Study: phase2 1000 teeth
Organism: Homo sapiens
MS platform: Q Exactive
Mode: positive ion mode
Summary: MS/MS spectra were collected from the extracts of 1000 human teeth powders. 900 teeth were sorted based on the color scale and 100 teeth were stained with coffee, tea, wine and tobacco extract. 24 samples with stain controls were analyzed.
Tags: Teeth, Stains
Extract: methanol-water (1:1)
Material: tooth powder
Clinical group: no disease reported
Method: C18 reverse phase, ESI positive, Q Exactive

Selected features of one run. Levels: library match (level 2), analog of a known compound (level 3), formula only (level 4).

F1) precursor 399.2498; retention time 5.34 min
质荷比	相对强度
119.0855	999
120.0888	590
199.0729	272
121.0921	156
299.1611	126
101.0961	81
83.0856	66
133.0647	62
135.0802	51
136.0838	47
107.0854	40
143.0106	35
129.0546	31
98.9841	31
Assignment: Best structure, with high confidence: Tri(butoxyethyl)phosphate, CCCCOCCOP(=O)(OCCOCCCC)OCCOCCCC (C18H39O7P, [M+H]+).
Structure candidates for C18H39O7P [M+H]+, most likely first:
  Tri(butoxyethyl)phosphate, CCCCOCCOP(=O)(OCCOCCCC)OCCOCCCC (92%)
  none of these (8%)
Annotated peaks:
  m/z 299.1611 C12H28O6P+ from *OP(=O)(OCCOCCCC)OCCOCCCC
  m/z 199.0729 C6H16O5P+
  m/z 135.0802 C9H11O+
  m/z 133.0647 C9H9O+
  m/z 119.0855 C9H11+
  m/z 107.0854 C8H11+
  m/z 101.0961 C6H13O+ from *CCOCCCC
  m/z 83.0856 C6H11+

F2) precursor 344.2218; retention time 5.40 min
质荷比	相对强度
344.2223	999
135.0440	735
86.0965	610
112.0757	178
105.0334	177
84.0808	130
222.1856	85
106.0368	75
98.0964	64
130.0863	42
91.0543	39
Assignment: Neutral formula C21H29NO3 ([M+H]+); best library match Piperolein B, SMILES O=C(CCCCCCC=Cc1ccc2c(c1)OCO2)N1CCCCC1. Compound class: Organoheterocyclic compounds > Benzodioxoles.
Annotated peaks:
  m/z 344.2223 precursor
  m/z 222.1856 C14H24NO+ from *C=CCCCCCCC(=O)N1CCCCC1
  m/z 135.0440 C8H7O2+
  m/z 112.0757 C6H10NO+ from *C(=O)N1CCCCC1
  m/z 98.0964 C6H12N+
  m/z 86.0965 C5H12N+ from *N1CCCCC1
  m/z 84.0808 C5H10N+ tetrahydropyridinium (piperidine type)

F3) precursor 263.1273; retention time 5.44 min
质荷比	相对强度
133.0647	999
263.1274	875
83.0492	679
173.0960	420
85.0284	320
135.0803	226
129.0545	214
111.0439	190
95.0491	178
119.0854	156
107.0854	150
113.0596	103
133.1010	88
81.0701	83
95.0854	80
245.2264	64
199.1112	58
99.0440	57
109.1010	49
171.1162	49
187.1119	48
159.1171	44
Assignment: Composition C15H19O4+; not identified further.
Annotated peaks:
  m/z 263.1274 precursor
  m/z 199.1112 C14H15O+ (loss of CH2O2 + H2O)
  m/z 187.1119 C13H15O+ (loss of C2H4O3)
  m/z 173.0960 C12H13O+ (loss of C3H6O3)
  m/z 171.1162 C13H15+ (loss of C2H4O4)
  m/z 159.1171 C12H15+
  m/z 135.0803 C9H11O+
  m/z 133.1010 C10H13+
  m/z 133.0647 C9H9O+
  m/z 129.0545 C6H9O3+
  m/z 119.0854 C9H11+
  m/z 113.0596 C6H9O2+
  m/z 111.0439 C6H7O2+
  m/z 109.1010 C8H13+
  m/z 107.0854 C8H11+
  m/z 99.0440 C5H7O2+
  m/z 95.0854 C7H11+
  m/z 95.0491 C6H7O+
  m/z 85.0284 C4H5O2+
  m/z 83.0492 C5H7O+
  m/z 81.0701 C6H9+

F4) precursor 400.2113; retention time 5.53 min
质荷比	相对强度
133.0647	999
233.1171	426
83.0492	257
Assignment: Ion C23H30NO5+, likely [M+NH4]+ of C23H26O5; structure open. Class: Benzene and substituted derivatives.
Annotated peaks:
  m/z 233.1171 C14H17O3+
  m/z 133.0647 C9H9O+
  m/z 83.0492 C5H7O+

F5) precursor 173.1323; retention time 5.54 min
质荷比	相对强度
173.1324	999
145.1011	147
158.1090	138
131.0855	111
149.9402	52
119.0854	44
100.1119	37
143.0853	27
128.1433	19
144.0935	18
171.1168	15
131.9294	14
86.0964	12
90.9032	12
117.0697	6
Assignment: Composition C13H17+; not identified further.
Annotated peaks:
  m/z 173.1324 precursor
  m/z 158.1090 C12H14+•
  m/z 145.1011 C11H13+ (loss of C2H4)
  m/z 144.0935 C11H12+•
  m/z 143.0853 C11H11+ (loss of C2H6)
  m/z 131.0855 C10H11+ (loss of C3H6)
  m/z 119.0854 C9H11+ (loss of C4H6)

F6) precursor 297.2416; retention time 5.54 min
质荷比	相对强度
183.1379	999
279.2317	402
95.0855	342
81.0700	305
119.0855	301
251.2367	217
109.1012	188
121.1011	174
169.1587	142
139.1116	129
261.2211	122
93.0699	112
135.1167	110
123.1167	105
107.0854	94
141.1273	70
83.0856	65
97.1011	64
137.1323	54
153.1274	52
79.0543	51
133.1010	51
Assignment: Composition C18H33O3+; not identified further.
Annotated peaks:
  m/z 279.2317 C18H31O2+ (loss of H2O)
  m/z 261.2211 C18H29O+ (loss of 2 H2O)
  m/z 251.2367 C17H31O+ (loss of CH2O2)
  m/z 183.1379 C11H19O2+
  m/z 169.1587 C11H21O+
  m/z 153.1274 C10H17O+
  m/z 141.1273 C9H17O+
  m/z 139.1116 C9H15O+
  m/z 137.1323 C10H17+
  m/z 135.1167 C10H15+
  m/z 133.1010 C10H13+
  m/z 123.1167 C9H15+
  m/z 121.1011 C9H13+
  m/z 119.0855 C9H11+
  m/z 109.1012 C8H13+
  m/z 107.0854 C8H11+
  m/z 97.1011 C7H13+
  m/z 95.0855 C7H11+
  m/z 93.0699 C7H9+
  m/z 83.0856 C6H11+
  m/z 81.0700 C6H9+
  m/z 79.0543 C6H7+

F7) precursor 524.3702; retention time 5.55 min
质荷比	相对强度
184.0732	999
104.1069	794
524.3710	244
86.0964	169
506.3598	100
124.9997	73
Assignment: [M+H]+ of LPC 18:0, C26H54NO7P (rule-based lipid annotation).
Annotated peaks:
  m/z 524.3710 precursor
  m/z 506.3598 C26H53NO6P+ (loss of H2O)
  m/z 184.0732 C5H15NO4P+
  m/z 124.9997 C2H6O4P+
  m/z 104.1069 C5H14NO+
  m/z 86.0964 C5H12N+

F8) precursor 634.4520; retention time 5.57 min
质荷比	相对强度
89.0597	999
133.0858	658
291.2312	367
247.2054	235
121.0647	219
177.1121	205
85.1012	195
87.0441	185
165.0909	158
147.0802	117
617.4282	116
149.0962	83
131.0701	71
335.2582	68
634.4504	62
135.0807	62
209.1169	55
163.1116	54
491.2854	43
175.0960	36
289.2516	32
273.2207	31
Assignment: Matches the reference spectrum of Nonoxynol-9. Formula C33H60O10, ion [M+NH4]+, structure CCCCCCCCCc1ccc(OCCOCCOCCOCCOCCOCCOCCOCCOCCO)cc1. Belongs to Phenol ethers.
Annotated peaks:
  m/z 634.4504 precursor
  m/z 617.4282 C33H61O10+ (loss of NH3)
  m/z 491.2854 C24H43O10+ from *c1ccc(OCCOCCOCCOCCOCCOCCOCCOCCOCCO)cc1
  m/z 335.2582 C21H35O3+ from *CCOCCOCCOc1ccc(CCCCCCCCC)cc1
  m/z 291.2312 C19H31O2+ from *CCOCCOc1ccc(CCCCCCCCC)cc1
  m/z 273.2207 C19H29O+
  m/z 247.2054 C17H27O+ from *CCOc1ccc(CCCCCCCCC)cc1
  m/z 209.1169 C12H17O3+
  m/z 177.1121 C8H17O4+ from *CCOCCOCCOCCO
  m/z 175.0960 C8H15O4+
  m/z 165.0909 C10H13O2+
  m/z 163.1116 C11H15O+
  m/z 149.0962 C10H13O+
  m/z 147.0802 C10H11O+
  m/z 135.0807 C9H11O+
  m/z 133.0858 C6H13O3+ from *CCOCCOCCO
  m/z 131.0701 C6H11O3+
  m/z 121.0647 C8H9O+
  m/z 89.0597 C4H9O2+ from *CCOCCO
  m/z 87.0441 C4H7O2+
  m/z 85.1012 C6H13+ from *CCCCCC

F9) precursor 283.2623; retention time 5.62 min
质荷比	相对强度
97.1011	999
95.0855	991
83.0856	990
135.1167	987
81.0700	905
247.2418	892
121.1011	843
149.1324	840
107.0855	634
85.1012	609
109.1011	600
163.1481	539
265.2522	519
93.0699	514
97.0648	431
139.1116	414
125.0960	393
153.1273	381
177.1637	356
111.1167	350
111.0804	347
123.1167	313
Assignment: Composition C18H35O2+; not identified further.
Annotated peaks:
  m/z 265.2522 C18H33O+ (loss of H2O)
  m/z 247.2418 C18H31+ (loss of 2 H2O)
  m/z 153.1273 C10H17O+
  m/z 149.1324 C11H17+
  m/z 139.1116 C9H15O+
  m/z 135.1167 C10H15+
  m/z 125.0960 C8H13O+
  m/z 123.1167 C9H15+
  m/z 121.1011 C9H13+
  m/z 111.1167 C8H15+
  m/z 111.0804 C7H11O+
  m/z 109.1011 C8H13+
  m/z 107.0855 C8H11+
  m/z 97.1011 C7H13+
  m/z 97.0648 C6H9O+
  m/z 95.0855 C7H11+
  m/z 93.0699 C7H9+
  m/z 85.1012 C6H13+
  m/z 83.0856 C6H11+
  m/z 81.0700 C6H9+

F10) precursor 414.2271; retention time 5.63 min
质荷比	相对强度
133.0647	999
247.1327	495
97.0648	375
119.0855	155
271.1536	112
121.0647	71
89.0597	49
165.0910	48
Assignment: Composition C24H32NO5+; not identified further. Class: Benzene and substituted derivatives.
Annotated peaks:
  m/z 271.1536 C14H23O5+
  m/z 247.1327 C15H19O3+
  m/z 165.0910 C10H13O2+
  m/z 133.0647 C9H9O+
  m/z 121.0647 C8H9O+
  m/z 119.0855 C9H11+
  m/z 97.0648 C6H9O+

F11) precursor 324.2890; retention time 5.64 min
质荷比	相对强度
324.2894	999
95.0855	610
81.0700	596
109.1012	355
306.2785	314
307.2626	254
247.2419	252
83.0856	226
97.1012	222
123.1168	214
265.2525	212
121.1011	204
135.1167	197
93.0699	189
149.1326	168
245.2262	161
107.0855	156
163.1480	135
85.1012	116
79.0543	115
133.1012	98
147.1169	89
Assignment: Composition C20H38NO2+; not identified further.
Annotated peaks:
  m/z 324.2894 precursor
  m/z 307.2626 C20H35O2+ (loss of NH3)
  m/z 306.2785 C20H36NO+ (loss of H2O)
  m/z 265.2525 C18H33O+ (loss of C2H5NO)
  m/z 247.2419 C18H31+ (loss of C2H7NO2)
  m/z 245.2262 C18H29+ (loss of C2H9NO2)
  m/z 163.1480 C12H19+
  m/z 149.1326 C11H17+
  m/z 147.1169 C11H15+
  m/z 135.1167 C10H15+
  m/z 133.1012 C10H13+
  m/z 123.1168 C9H15+
  m/z 121.1011 C9H13+
  m/z 109.1012 C8H13+
  m/z 107.0855 C8H11+
  m/z 97.1012 C7H13+
  m/z 95.0855 C7H11+
  m/z 93.0699 C7H9+
  m/z 85.1012 C6H13+
  m/z 83.0856 C6H11+
  m/z 81.0700 C6H9+
  m/z 79.0543 C6H7+

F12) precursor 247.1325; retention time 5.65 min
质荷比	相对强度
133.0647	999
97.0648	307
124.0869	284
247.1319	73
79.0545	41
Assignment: Composition C15H19O3+; not identified further. Class: Benzene and substituted derivatives.
Structure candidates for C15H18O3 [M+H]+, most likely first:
  (2-oxocyclohexyl) 3,5-dimethylbenzoate, Cc1cc(C)cc(C(=O)OC2CCCCC2=O)c1 (9%)
  (2-oxocyclohexyl) 2,6-dimethylbenzoate, Cc1cccc(C)c1C(=O)OC1CCCCC1=O (3%)
  none of these (88%)
Annotated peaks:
  m/z 247.1319 precursor
  m/z 133.0647 C9H9O+
  m/z 97.0648 C6H9O+
  m/z 79.0545 C6H7+

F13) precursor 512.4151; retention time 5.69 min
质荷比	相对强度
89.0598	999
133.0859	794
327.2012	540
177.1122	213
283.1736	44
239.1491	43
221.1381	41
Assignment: Ion C26H58NO8+, likely [M+NH4]+ of C26H54O8; structure open. Class: Organooxygen compounds.
Structure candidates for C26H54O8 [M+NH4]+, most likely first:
  Dodecylheptaglycol, CCCCCCCCCCCCOCCOCCOCCOCCOCCOCCOCCO (30%)
  CCCCCCCCCCC(C)OCCOCCOCCOCCOCCOCCOCCO (in silico) (5%)
  none of these (65%)
Annotated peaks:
  m/z 327.2012 C14H31O8+
  m/z 283.1736 C12H27O7+
  m/z 239.1491 C10H23O6+
  m/z 221.1381 C10H21O5+
  m/z 177.1122 C8H17O4+
  m/z 133.0859 C6H13O3+
  m/z 89.0598 C4H9O2+

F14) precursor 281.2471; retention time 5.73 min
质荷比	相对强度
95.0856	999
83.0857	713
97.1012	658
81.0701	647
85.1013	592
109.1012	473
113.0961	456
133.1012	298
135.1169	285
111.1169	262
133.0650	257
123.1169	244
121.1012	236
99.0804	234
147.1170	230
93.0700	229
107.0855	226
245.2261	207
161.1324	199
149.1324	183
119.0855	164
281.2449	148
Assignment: Composition C18H33O2+; not identified further. Class: Fatty Acyls.
Annotated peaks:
  m/z 281.2449 precursor
  m/z 245.2261 C18H29+ (loss of 2 H2O)
  m/z 149.1324 C11H17+
  m/z 147.1170 C11H15+
  m/z 135.1169 C10H15+
  m/z 133.1012 C10H13+
  m/z 123.1169 C9H15+
  m/z 121.1012 C9H13+
  m/z 119.0855 C9H11+
  m/z 113.0961 C7H13O+
  m/z 111.1169 C8H15+
  m/z 109.1012 C8H13+
  m/z 107.0855 C8H11+
  m/z 99.0804 C6H11O+
  m/z 97.1012 C7H13+
  m/z 95.0856 C7H11+
  m/z 93.0700 C7H9+
  m/z 85.1013 C6H13+
  m/z 83.0857 C6H11+
  m/z 81.0701 C6H9+

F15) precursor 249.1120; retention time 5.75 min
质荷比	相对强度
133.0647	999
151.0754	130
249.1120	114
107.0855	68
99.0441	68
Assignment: Composition C14H17O4+; not identified further.
Annotated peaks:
  m/z 249.1120 precursor
  m/z 151.0754 C9H11O2+ (loss of C5H6O2)
  m/z 133.0647 C9H9O+
  m/z 107.0855 C8H11+
  m/z 99.0441 C5H7O2+

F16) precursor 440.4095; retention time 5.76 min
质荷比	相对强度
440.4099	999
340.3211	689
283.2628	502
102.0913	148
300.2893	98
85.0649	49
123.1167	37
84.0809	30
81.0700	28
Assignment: Ion C27H54NO3+, likely [M+H]+ of C27H53NO3; structure open. Class: Fatty Acyls.
Structure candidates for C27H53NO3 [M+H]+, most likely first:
  CCCCCCCCCCCCCCCC(=O)OCCN1C(C)(C)CC(O)CC1(C)C (in silico) (20%)
  none of these (80%)
Annotated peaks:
  m/z 440.4099 precursor
  m/z 340.3211 C21H42NO2+
  m/z 300.2893 C18H38NO2+
  m/z 283.2628 C18H35O2+
  m/z 123.1167 C9H15+
  m/z 102.0913 C5H12NO+
  m/z 85.0649 C5H9O+
  m/z 84.0809 C5H10N+
  m/z 81.0700 C6H9+

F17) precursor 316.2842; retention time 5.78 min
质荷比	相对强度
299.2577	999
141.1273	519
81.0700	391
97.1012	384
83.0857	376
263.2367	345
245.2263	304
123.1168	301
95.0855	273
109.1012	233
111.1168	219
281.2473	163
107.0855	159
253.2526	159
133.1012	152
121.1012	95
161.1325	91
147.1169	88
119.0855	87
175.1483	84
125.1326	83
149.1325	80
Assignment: Composition C18H38NO3+; not identified further. Class: Fatty Acyls.
Annotated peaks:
  m/z 299.2577 C18H35O3+ (loss of NH3)
  m/z 281.2473 C18H33O2+ (loss of H2O + NH3)
  m/z 263.2367 C18H31O+ (loss of 2 H2O + NH3)
  m/z 253.2526 C17H33O+ (loss of CH5NO2)
  m/z 245.2263 C18H29+ (loss of H9NO3)
  m/z 161.1325 C12H17+
  m/z 149.1325 C11H17+
  m/z 147.1169 C11H15+
  m/z 141.1273 C9H17O+
  m/z 133.1012 C10H13+
  m/z 125.1326 C9H17+
  m/z 123.1168 C9H15+
  m/z 121.1012 C9H13+
  m/z 119.0855 C9H11+
  m/z 111.1168 C8H15+
  m/z 109.1012 C8H13+
  m/z 107.0855 C8H11+
  m/z 97.1012 C7H13+
  m/z 95.0855 C7H11+
  m/z 83.0857 C6H11+
  m/z 81.0700 C6H9+

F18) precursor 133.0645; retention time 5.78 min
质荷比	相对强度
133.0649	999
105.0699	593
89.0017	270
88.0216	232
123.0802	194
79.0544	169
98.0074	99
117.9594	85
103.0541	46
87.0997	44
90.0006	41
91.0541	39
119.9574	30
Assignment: Composition C9H9O+; not identified further. Class: Benzene and substituted derivatives.
Annotated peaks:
  m/z 133.0649 precursor
  m/z 105.0699 C8H9+ (loss of CO)
  m/z 103.0541 C8H7+ (loss of CH2O)
  m/z 91.0541 C7H7+ (loss of C2H2O)
  m/z 79.0544 C6H7+ (loss of C3H2O)

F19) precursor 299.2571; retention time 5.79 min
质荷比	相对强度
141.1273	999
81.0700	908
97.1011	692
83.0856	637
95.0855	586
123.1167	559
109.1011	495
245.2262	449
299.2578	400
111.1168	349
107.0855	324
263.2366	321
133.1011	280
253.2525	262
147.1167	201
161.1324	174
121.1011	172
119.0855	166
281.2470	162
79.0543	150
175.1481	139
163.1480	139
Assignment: Composition C18H35O3+; not identified further.
Annotated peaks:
  m/z 299.2578 precursor
  m/z 281.2470 C18H33O2+ (loss of H2O)
  m/z 263.2366 C18H31O+ (loss of 2 H2O)
  m/z 253.2525 C17H33O+ (loss of CH2O2)
  m/z 245.2262 C18H29+ (loss of 3 H2O)
  m/z 163.1480 C12H19+
  m/z 161.1324 C12H17+
  m/z 147.1167 C11H15+
  m/z 141.1273 C9H17O+
  m/z 133.1011 C10H13+
  m/z 123.1167 C9H15+
  m/z 121.1011 C9H13+
  m/z 119.0855 C9H11+
  m/z 111.1168 C8H15+
  m/z 109.1011 C8H13+
  m/z 107.0855 C8H11+
  m/z 97.1011 C7H13+
  m/z 95.0855 C7H11+
  m/z 83.0856 C6H11+
  m/z 81.0700 C6H9+
  m/z 79.0543 C6H7+

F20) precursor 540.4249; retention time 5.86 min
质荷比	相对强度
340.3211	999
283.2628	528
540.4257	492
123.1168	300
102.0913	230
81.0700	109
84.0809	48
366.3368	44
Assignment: Composition C31H58NO6+; not identified further. Class: Fatty Acyls.
Annotated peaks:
  m/z 540.4257 precursor
  m/z 366.3368 C23H44NO2+
  m/z 340.3211 C21H42NO2+
  m/z 283.2628 C18H35O2+
  m/z 123.1168 C9H15+
  m/z 102.0913 C5H12NO+
  m/z 84.0809 C5H10N+
  m/z 81.0700 C6H9+

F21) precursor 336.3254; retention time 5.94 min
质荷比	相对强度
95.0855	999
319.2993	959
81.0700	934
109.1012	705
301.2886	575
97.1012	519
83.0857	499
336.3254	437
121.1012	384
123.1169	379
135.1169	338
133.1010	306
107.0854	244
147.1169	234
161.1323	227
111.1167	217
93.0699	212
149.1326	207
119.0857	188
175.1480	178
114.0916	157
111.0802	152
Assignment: Ion C22H42NO+, likely [M+H]+ of C22H41NO; structure open.
Annotated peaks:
  m/z 336.3254 precursor
  m/z 319.2993 C22H39O+ (loss of NH3)
  m/z 301.2886 C22H37+ (loss of H2O + NH3)
  m/z 175.1480 C13H19+
  m/z 161.1323 C12H17+
  m/z 149.1326 C11H17+
  m/z 147.1169 C11H15+
  m/z 135.1169 C10H15+
  m/z 133.1010 C10H13+
  m/z 123.1169 C9H15+
  m/z 121.1012 C9H13+
  m/z 119.0857 C9H11+
  m/z 114.0916 C6H12NO+
  m/z 111.1167 C8H15+
  m/z 111.0802 C7H11O+
  m/z 109.1012 C8H13+
  m/z 107.0854 C8H11+
  m/z 97.1012 C7H13+
  m/z 95.0855 C7H11+
  m/z 93.0699 C7H9+
  m/z 83.0857 C6H11+
  m/z 81.0700 C6H9+

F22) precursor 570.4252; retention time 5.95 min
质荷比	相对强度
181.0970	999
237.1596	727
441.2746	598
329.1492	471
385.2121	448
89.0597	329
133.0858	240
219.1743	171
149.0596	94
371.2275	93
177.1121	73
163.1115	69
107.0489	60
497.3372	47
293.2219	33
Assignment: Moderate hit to Antioxidant 1024, CC(C)(C)c1cc(CCC(=O)NNC(=O)CCc2cc(C(C)(C)C)c(O)c(C(C)(C)C)c2)cc(C(C)(C)C)c1O; C34H52N2O4 as [M+NH4]+. The formula is firmer than the structure.
Annotated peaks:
  m/z 497.3372 C30H45N2O4+ (loss of C4H11N)
  m/z 441.2746 C26H37N2O4+
  m/z 385.2121 C22H29N2O4+
  m/z 329.1492 C18H21N2O4+
  m/z 237.1596 C13H21N2O2+
  m/z 219.1743 C15H23O+
  m/z 181.0970 C9H13N2O2+
  m/z 163.1115 C11H15O+
  m/z 149.0596 C9H9O2+
  m/z 107.0489 C7H7O+

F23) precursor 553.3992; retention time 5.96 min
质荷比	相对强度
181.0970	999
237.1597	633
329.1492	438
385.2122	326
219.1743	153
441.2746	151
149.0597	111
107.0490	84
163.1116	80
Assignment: C34H52N2O4, seen as [M+H]+. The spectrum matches Antioxidant 1024, CC(C)(C)c1cc(CCC(=O)NNC(=O)CCc2cc(C(C)(C)C)c(O)c(C(C)(C)C)c2)cc(C(C)(C)C)c1O (MSI level 2).
Annotated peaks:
  m/z 441.2746 C26H37N2O4+
  m/z 385.2122 C22H29N2O4+
  m/z 329.1492 C18H21N2O4+
  m/z 237.1597 C13H21N2O2+
  m/z 219.1743 C15H23O+ from *Cc1cc(C(C)(C)C)c(O)c(C(C)(C)C)c1
  m/z 181.0970 C9H13N2O2+
  m/z 163.1116 C11H15O+
  m/z 149.0597 C9H9O2+

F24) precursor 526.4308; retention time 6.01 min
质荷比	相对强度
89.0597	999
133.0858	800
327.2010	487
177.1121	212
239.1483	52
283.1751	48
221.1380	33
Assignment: Ion C27H60NO8+, likely [M+NH4]+ of C27H56O8; structure open. Class: Organooxygen compounds.
Structure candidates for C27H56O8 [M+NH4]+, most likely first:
  CCCCCCCCCCCCCOCCOCCOCCOCCOCCOCCOCCO (19%)
  CCCCCCCCCCCC(C)OCCOCCOCCOCCOCCOCCOCCO (in silico) (10%)
  none of these (71%)
Annotated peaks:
  m/z 327.2010 C14H31O8+
  m/z 283.1751 C12H27O7+
  m/z 239.1483 C10H23O6+

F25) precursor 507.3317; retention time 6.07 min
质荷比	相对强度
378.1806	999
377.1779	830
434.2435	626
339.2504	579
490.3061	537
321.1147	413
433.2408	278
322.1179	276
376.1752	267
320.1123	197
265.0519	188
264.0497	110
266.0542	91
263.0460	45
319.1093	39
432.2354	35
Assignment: No confident match or formula.
